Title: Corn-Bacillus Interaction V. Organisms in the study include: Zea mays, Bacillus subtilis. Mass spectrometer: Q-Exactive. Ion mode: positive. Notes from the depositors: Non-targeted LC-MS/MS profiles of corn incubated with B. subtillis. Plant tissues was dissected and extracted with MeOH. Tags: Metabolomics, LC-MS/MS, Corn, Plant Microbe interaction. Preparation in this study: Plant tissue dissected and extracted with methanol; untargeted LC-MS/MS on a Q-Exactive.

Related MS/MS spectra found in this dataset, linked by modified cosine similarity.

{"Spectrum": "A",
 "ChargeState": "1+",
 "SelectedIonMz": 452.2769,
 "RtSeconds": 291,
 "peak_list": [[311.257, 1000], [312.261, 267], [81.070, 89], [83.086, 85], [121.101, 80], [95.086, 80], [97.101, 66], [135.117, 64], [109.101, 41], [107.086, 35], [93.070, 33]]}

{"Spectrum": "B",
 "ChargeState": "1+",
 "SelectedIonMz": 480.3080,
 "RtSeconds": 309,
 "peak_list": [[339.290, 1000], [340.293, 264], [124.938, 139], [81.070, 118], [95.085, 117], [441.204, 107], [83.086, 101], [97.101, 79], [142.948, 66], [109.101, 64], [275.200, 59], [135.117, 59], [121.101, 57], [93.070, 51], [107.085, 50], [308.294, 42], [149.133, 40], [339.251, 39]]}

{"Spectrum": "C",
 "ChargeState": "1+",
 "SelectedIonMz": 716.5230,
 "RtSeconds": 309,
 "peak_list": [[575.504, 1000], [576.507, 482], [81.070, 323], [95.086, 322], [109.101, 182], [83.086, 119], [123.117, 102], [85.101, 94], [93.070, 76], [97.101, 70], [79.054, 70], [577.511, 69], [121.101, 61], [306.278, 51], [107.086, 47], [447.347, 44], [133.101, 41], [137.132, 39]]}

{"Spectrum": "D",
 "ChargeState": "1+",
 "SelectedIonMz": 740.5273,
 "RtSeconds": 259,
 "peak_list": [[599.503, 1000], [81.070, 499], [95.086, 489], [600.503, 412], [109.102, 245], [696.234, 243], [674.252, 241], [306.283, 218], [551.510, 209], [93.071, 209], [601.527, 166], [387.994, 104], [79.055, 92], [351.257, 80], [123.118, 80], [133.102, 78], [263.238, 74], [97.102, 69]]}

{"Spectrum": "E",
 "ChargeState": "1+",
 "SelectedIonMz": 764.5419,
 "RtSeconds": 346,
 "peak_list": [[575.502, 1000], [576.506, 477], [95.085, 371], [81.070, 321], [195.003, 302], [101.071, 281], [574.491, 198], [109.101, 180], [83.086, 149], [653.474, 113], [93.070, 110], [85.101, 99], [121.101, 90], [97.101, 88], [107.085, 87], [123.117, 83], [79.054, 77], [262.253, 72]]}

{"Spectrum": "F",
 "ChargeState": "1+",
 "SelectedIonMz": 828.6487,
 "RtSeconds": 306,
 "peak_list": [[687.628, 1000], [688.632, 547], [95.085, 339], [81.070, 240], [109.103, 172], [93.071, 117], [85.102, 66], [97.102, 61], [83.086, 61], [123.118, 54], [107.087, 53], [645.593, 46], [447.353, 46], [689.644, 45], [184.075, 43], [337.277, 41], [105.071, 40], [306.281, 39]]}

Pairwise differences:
F - C: 112.126 (+C8H16)
C - A: 264.246 (+C18H32O)
E - C: 48.019 (+CH4O2)
C - B: 236.215 (+C16H28O)
D - C: 24.004 (+C2)

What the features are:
C: Lipid: PE 34:2 (C39H74NO8P, [M+H]+). Only the total of carbons and double bonds is known.
F: PE 42:2, C47H90NO8P, [M+H]+; phosphatidylethanolamine by its class-specific fragments.
A: Assigned ions: 311.257 C19H35O3+, 83.086 C6H11+, 81.070 C6H9+. [M+H]+ of LPE 16:1, C21H42NO7P (rule-based lipid annotation).
E: phosphatidylglycerol (or its isomer BMP); PG 34:2; C40H75O10P; [M+NH4]+.
B: Lipid: LPE 18:1 (C23H46NO7P, [M+H]+). Double-bond position and branching are not determined.
D: Ion C41H75NO8P+, likely [M+H]+ of C41H74NO8P; structure open. Class: Glycerophospholipids.
